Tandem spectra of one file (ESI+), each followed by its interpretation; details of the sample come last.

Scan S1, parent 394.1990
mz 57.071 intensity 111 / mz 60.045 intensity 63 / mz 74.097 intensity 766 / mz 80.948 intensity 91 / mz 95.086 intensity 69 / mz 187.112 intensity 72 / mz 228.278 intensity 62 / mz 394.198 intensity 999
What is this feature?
The ion is C22H29NNaO4+. Another ion of the same compound would help confirm this. Eluted at 5.7 min.

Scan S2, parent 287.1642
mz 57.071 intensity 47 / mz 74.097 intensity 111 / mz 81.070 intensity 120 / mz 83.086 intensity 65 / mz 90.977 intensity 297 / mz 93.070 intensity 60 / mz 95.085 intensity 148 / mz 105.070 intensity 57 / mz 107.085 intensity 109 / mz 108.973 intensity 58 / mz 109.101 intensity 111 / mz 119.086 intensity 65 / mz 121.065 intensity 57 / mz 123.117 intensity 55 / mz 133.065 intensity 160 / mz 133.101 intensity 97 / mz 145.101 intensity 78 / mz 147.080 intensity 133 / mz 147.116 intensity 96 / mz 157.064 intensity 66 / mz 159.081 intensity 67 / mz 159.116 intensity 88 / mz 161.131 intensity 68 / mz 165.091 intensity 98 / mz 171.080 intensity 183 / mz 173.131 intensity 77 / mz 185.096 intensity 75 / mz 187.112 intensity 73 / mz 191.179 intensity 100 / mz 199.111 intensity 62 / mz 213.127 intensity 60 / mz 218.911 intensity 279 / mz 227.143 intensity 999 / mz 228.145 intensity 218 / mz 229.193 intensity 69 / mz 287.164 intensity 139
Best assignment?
The ion is C18H23O3+. Eluted at 6.0 min.

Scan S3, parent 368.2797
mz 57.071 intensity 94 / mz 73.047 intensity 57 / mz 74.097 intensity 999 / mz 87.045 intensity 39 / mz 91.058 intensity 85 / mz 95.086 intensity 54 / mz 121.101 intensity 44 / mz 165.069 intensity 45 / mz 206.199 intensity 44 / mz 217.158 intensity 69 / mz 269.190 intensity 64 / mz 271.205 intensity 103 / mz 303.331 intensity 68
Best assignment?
The ion is C21H38NO4+. Eluted at 6.0 min.

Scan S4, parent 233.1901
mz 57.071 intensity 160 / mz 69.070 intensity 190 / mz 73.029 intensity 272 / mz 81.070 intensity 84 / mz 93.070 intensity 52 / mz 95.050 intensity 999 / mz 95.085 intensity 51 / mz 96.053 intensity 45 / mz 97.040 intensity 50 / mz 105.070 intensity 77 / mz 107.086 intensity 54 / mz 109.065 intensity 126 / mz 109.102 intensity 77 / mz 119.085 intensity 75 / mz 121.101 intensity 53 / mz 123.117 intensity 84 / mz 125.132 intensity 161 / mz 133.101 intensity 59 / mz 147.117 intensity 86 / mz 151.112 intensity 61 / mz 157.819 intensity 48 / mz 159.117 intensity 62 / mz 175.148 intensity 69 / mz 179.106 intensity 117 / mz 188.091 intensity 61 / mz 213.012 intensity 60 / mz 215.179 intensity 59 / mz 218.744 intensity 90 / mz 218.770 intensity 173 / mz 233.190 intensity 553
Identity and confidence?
The ion is C16H25O+. Eluted at 6.1 min.

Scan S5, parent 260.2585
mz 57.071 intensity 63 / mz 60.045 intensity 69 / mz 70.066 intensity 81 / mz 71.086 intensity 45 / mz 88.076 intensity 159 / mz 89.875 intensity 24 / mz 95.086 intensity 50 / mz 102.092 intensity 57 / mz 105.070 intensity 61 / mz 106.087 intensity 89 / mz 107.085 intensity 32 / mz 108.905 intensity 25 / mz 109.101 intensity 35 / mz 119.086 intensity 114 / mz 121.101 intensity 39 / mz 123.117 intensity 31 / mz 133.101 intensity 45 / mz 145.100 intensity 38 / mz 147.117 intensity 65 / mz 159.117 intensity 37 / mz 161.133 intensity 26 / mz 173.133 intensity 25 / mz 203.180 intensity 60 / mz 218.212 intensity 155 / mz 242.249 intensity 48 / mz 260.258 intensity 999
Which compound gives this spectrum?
Assigned ions: 218.212 C12H28NO2+, 95.086 C7H11+, 57.071 C4H9+. The ion is C15H34NO2+. Eluted at 6.1 min.

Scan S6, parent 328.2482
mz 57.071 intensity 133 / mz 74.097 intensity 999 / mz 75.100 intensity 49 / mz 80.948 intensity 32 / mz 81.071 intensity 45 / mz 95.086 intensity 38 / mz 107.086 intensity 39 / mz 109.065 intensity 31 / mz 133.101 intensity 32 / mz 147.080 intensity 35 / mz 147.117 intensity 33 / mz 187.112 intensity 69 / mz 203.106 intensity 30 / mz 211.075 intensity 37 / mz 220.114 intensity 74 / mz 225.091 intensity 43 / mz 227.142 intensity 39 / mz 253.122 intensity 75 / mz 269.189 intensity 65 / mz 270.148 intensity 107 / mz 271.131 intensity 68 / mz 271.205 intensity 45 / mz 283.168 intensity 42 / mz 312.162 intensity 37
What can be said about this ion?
The ion is C18H34NO4+. Eluted at 6.2 min.

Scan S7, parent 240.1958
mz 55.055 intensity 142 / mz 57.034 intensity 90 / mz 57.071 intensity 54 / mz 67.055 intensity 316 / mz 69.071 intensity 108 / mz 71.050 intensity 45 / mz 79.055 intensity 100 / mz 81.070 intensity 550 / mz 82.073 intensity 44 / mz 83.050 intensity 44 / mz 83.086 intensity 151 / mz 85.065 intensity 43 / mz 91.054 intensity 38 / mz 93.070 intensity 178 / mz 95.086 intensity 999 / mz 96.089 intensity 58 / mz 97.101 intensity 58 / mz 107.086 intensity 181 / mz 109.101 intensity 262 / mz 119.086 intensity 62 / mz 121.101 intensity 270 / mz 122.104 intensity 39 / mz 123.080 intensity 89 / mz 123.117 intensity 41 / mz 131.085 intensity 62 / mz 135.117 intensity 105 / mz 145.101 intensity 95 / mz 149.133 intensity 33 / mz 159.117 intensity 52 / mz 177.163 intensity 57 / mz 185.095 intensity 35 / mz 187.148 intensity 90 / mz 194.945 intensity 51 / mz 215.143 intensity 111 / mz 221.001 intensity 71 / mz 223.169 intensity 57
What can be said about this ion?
The ion is C14H26NO2+. Eluted at 6.5 min.

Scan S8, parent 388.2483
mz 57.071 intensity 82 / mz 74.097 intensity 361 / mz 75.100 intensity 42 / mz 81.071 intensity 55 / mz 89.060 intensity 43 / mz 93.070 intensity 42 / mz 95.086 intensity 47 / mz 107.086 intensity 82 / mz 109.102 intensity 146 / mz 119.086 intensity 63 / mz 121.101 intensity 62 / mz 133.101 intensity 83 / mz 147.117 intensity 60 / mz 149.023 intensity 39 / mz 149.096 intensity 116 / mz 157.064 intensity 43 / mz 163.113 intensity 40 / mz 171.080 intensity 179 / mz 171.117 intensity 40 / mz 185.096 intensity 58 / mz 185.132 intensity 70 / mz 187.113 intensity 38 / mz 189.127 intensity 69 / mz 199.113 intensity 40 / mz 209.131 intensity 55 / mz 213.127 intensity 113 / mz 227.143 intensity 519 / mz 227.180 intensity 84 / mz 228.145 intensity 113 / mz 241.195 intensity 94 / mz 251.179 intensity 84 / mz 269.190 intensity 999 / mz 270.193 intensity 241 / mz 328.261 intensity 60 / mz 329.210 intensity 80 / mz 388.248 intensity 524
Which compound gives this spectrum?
The ion is C23H34NO4+. Eluted at 6.5 min.

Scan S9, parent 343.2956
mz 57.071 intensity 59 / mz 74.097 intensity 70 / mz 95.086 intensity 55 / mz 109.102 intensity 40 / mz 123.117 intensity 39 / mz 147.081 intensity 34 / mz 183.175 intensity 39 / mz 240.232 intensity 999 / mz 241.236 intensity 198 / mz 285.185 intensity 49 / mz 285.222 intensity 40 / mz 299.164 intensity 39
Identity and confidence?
Tentative: Lauramidopropyl betaine (C19H38N2O3, [M+H]+), CCCCCCCCCCCC(=O)NCCC[N+](C)(C)CC(=O)[O-], or a close isomer. Chain isomers are possible. Eluted at 6.6 min.

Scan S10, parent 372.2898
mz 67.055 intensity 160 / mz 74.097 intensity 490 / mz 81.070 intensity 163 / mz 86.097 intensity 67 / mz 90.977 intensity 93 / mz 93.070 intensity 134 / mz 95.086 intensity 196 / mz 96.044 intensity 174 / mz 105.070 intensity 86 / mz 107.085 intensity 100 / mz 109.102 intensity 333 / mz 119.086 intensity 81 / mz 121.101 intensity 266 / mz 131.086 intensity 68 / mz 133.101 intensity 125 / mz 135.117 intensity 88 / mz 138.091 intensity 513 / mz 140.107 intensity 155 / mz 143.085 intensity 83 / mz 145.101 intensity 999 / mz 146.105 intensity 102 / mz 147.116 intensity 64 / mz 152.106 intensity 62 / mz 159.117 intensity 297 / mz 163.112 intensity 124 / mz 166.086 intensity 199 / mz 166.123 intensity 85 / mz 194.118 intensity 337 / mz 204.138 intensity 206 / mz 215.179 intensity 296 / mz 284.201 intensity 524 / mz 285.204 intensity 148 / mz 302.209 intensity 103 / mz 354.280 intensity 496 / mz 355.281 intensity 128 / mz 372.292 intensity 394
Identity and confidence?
Ion C24H38NO2+, likely [M+H]+ of C24H37NO2; structure open. Eluted at 6.7 min.
Ranked candidates for C24H37NO2 [M+H]+: CC1=CC2C=C(C)C(C)C3C(CC(C)C)NC(=O)C23C(=O)CCCCCC1 (in silico): 0.12; CCN(C=C1CC2C3CC=C4CC(O)CCC4(C)C3CCC2(C)C1=O)CC: 0.06; something else: 0.82

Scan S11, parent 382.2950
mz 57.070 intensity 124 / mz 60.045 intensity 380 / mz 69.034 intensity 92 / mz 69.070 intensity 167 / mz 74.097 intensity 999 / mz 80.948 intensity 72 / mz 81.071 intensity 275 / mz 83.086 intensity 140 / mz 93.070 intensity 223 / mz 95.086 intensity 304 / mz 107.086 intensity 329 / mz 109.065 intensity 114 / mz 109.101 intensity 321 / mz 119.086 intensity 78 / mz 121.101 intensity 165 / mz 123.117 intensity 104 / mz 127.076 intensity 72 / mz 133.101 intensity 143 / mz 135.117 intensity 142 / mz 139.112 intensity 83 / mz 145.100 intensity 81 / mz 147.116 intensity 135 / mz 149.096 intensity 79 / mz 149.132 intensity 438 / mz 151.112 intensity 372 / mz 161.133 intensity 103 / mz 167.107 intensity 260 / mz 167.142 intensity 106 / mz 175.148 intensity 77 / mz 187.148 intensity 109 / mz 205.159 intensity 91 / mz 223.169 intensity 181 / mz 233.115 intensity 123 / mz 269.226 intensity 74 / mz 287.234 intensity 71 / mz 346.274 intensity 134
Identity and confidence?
Main product ions: 151.112 C10H15O+, 149.132 C11H17+, 74.097 C4H12N+, 60.045 C2H6NO+. The ion is C22H40NO4+. Eluted at 6.8 min.

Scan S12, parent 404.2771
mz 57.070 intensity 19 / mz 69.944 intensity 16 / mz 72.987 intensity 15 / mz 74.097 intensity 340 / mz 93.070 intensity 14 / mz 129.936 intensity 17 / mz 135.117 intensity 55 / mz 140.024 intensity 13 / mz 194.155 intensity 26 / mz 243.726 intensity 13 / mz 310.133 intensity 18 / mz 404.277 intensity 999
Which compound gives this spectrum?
The ion is C22H39NNaO4+. Another ion of the same compound would help confirm this. Eluted at 6.8 min.

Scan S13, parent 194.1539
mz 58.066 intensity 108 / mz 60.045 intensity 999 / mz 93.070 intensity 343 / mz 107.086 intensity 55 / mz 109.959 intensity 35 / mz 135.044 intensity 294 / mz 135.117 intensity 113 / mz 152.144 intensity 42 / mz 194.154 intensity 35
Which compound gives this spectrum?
The ion is C12H20NO+. Eluted at 6.9 min.

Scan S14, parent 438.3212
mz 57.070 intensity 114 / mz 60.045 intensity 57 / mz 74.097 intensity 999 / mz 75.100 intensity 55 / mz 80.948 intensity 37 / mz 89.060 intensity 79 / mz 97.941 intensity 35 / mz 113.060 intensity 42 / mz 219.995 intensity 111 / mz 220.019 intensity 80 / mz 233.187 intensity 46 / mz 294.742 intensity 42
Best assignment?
The ion is C25H44NO5+. Another ion of the same compound would help confirm this. Eluted at 6.9 min.

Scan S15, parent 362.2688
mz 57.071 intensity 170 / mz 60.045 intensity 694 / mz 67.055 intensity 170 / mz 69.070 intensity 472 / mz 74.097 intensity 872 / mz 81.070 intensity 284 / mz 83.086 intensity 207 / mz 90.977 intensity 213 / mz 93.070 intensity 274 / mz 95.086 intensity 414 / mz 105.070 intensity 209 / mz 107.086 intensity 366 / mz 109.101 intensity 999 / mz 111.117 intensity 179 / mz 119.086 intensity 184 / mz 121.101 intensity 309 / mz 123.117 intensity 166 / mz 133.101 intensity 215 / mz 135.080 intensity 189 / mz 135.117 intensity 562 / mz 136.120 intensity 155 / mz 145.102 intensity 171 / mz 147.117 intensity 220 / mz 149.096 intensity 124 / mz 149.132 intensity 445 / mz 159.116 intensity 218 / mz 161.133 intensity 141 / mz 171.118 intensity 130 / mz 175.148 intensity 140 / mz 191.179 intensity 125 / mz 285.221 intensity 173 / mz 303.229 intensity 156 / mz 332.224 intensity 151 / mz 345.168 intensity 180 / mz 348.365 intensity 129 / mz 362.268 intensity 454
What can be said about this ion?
Fragment formulas: 149.132 C11H17+, 135.117 C10H15+, 109.101 C8H13+, 74.097 C4H12N+, 69.070 C5H9+, 60.045 C2H6NO+. The ion is C22H36NO3+. Eluted at 6.9 min.

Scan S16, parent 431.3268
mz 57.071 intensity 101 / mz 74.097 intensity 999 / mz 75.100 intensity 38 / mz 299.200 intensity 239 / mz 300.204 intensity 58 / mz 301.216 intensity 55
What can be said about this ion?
Formula only (level 4): C26H42N2O3, [M+H]+. Eluted at 6.9 min.

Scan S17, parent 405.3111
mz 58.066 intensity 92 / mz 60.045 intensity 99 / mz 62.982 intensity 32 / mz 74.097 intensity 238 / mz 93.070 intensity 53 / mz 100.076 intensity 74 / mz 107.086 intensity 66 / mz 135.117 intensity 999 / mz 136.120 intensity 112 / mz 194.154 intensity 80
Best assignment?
Ion formula probably C24H41N2O3+. Eluted at 6.9 min.

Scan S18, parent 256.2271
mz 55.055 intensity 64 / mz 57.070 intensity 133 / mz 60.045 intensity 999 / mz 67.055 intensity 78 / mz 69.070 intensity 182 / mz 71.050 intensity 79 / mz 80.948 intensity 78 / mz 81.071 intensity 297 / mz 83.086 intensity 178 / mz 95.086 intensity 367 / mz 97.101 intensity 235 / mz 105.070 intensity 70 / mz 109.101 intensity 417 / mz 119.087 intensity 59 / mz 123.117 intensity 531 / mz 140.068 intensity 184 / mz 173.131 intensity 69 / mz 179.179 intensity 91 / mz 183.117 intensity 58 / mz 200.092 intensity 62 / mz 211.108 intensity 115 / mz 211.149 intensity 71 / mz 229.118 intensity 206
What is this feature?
The ion is C15H30NO2+. Eluted at 7.0 min.

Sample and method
Source given for the study: environmental samples
Instrument: Q Exactive HF
Preparation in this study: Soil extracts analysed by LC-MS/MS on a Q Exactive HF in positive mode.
Material: forest soil
Setting: forest
Method: positive mode LC-MS/MS, Q Exactive HF
Project: Tuebingen Forest Soil Meta-Metabolome
Keywords: Soil, Meta-Metabolome
